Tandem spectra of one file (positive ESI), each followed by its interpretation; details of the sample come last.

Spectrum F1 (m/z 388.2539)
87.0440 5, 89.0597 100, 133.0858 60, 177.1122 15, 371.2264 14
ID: C16H34O9, seen as [M+NH4]+; assigned to Octaethylene glycol, OCCOCCOCCOCCOCCOCCOCCOCCO. Likely class: Organooxygen compounds. tR 148 s.
Annotated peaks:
- 87.0440 C4H7O2+
- 89.0597 C4H9O2+ from *CCOCCO
- 133.0858 C6H13O3+ from *CCOCCOCCO
- 177.1122 C8H17O4+ from *CCOCCOCCOCCO
- 371.2264 C16H35O9+ loss of NH3
Structure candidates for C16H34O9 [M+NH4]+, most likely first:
- Octaethylene glycol, OCCOCCOCCOCCOCCOCCOCCOCCO: 90%
- none of these: 10%

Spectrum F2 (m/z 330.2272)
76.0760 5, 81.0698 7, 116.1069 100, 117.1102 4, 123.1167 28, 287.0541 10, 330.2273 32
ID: Ion C17H32NO5+, likely [M+H]+ of C17H31NO5; structure open. Likely class: Fatty Acyls. tR 154 s.
Annotated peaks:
- 76.0760 C3H10NO+
- 81.0698 C6H9+
- 116.1069 C6H14NO+
- 123.1167 C9H15+
- 330.2273 C17H32NO5+ (precursor)
Structure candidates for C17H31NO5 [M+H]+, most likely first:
- COCCN1C(C)(C)CC(OC(=O)CCCC(=O)O)CC1(C)C (in silico): 9%
- COCCN1C(C)(C)CC(OC(=O)CCC(=O)OC)CC1(C)C (in silico): 6%
- none of these: 85%

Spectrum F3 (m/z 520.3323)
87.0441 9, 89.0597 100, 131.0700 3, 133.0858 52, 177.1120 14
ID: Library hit: undecaethylene glycol; C22H46O12; [M+NH4]+; OCCOCCOCCOCCOCCOCCOCCOCCOCCOCCOCCO. tR 171 s.
Annotated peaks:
- 87.0441 C4H7O2+
- 89.0597 C4H9O2+ from *CCOCCO
- 131.0700 C6H11O3+
- 133.0858 C6H13O3+ from *CCOCCOCCO
- 177.1120 C8H17O4+ from *CCOCCOCCOCCO

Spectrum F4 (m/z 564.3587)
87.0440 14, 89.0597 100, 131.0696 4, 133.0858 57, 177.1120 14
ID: Level 3: C24H50O13 | [M+NH4]+ | dodecaethylene glycol or isomer | OCCOCCOCCOCCOCCOCCOCCOCCOCCOCCOCCOCCO. tR 177 s.
Annotated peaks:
- 87.0440 C4H7O2+
- 89.0597 C4H9O2+
- 131.0696 C6H11O3+
- 133.0858 C6H13O3+
- 177.1120 C8H17O4+

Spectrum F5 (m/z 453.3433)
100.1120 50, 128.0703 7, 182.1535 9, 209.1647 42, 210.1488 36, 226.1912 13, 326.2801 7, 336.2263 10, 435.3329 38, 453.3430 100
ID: The ion is C24H45N4O4+. Likely class: Lactams. tR 179 s.
Annotated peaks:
- 100.1120 C6H14N+
- 128.0703 C6H10NO2+
- 182.1535 C11H20NO+
- 209.1647 C12H21N2O+
- 210.1488 C12H20NO2+
- 226.1912 C12H24N3O+
- 326.2801 C18H36N3O2+ loss of C6H9NO2
- 435.3329 C24H43N4O3+ loss of H2O
- 453.3430 C24H45N4O4+ (precursor)

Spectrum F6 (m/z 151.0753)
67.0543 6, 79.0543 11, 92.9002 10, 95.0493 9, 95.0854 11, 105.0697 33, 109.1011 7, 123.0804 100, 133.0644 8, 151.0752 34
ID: The ion is C9H11O2+. tR 181 s.
Annotated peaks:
- 67.0543 C5H7+ loss of C4H4O2
- 79.0543 C6H7+ loss of C3H4O2
- 95.0493 C6H7O+ loss of C3H4O
- 95.0854 C7H11+ loss of C2O2
- 105.0697 C8H9+ loss of CH2O2
- 123.0804 C8H11O+ loss of CO
- 133.0644 C9H9O+ loss of H2O
- 151.0752 C9H11O2+ (precursor)

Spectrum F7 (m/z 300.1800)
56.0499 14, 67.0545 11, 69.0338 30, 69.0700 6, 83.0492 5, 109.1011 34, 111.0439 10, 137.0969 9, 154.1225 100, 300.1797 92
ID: The ion is C15H26NO5+. tR 182 s.
Annotated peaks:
- 56.0499 C3H6N+
- 67.0545 C5H7+
- 69.0338 C4H5O+
- 69.0700 C5H9+
- 83.0492 C5H7O+
- 109.1011 C8H13+ loss of C7H13NO5
- 111.0439 C6H7O2+ loss of C9H19NO3
- 137.0969 C9H13O+ loss of C6H13NO4
- 154.1225 C9H16NO+ loss of C6H10O4
- 300.1797 C15H26NO5+ (precursor)

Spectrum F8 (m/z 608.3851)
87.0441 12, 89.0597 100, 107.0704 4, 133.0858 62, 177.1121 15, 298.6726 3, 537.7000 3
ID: C26H54O14, seen as [M+NH4]+; assigned to HO-PEG13-OH, OCCOCCOCCOCCOCCOCCOCCOCCOCCOCCOCCOCCOCCO. Likely class: Organooxygen compounds. tR 182 s.
Annotated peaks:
- 87.0441 C4H7O2+
- 89.0597 C4H9O2+ from *CCOCCO
- 107.0704 C4H11O3+ from *OCCOCCO
- 133.0858 C6H13O3+ from *CCOCCOCCO
- 177.1121 C8H17O4+ from *CCOCCOCCOCCO
Structure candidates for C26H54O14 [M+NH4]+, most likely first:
- HO-PEG13-OH, OCCOCCOCCOCCOCCOCCOCCOCCOCCOCCOCCOCCOCCO: 96%
- none of these: 4%

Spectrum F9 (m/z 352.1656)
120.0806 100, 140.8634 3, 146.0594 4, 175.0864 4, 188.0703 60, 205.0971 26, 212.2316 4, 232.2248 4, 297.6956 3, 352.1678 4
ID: Level 2: H-phe-trp-oh | C20H21N3O3 | [M+H]+ | NC(Cc1ccccc1)C(=O)NC(Cc1c[nH]c2ccccc12)C(=O)O. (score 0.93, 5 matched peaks). tR 183 s.
Annotated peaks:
- 120.0806 C8H10N+ phenylalanine immonium
- 146.0594 C9H8NO+
- 175.0864 C10H11N2O+ loss of C10H11NO2
- 188.0703 C11H10NO2+ from *C(Cc1c[nH]c2ccccc12)C(=O)O
- 205.0971 C11H13N2O2+ from *NC(Cc1c[nH]c2ccccc12)C(=O)O
- 352.1678 C20H22N3O3+ (precursor)

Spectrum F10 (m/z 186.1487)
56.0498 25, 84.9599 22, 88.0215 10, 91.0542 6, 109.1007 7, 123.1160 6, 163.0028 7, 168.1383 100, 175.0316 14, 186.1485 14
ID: Ion C10H20NO2+, likely [M+H]+ of C10H19NO2; structure open. tR 185 s.
Annotated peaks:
- 56.0498 C3H6N+ loss of C7H14O2
- 91.0542 C7H7+ loss of C3H13NO2
- 109.1007 C8H13+ loss of C2H7NO2
- 123.1160 C9H15+ loss of CH5NO2
- 168.1383 C10H18NO+ loss of H2O
- 186.1485 C10H20NO2+ (precursor)
Structure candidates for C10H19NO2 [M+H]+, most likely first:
- Atagabalin, CC1CC(CN)(CC(=O)O)CC1C: 35%
- 1-morpholin-4-ylcyclohexan-1-ol, OC1(N2CCOCC2)CCCCC1: 3%
- none of these: 62%

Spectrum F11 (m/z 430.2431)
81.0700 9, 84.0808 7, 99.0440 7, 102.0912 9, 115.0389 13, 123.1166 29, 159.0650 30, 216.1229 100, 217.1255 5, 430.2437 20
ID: The ion is C21H36NO8+. Likely class: Carboxylic acids and derivatives. tR 186 s.
Annotated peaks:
- 81.0700 C6H9+
- 84.0808 C5H10N+
- 99.0440 C5H7O2+
- 102.0912 C5H12NO+
- 115.0389 C5H7O3+
- 123.1166 C9H15+
- 159.0650 C7H11O4+
- 216.1229 C10H18NO4+
- 430.2437 C21H36NO8+ (precursor)

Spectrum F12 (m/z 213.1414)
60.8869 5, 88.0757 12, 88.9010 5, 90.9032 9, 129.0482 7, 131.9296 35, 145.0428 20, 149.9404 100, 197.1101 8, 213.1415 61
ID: No confident match or formula. tR 188 s.

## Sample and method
Organism: Homo sapiens
MS platform: Q Exactive
Extract: methanol-water (4:1)
Time: Visit1
Method: C18 positive mode Q Exactive
Sampling clock time: 8:05
Clinical group: healthy baseline
Material: blood plasma
Data set: ONR Primary - Human-Plasma
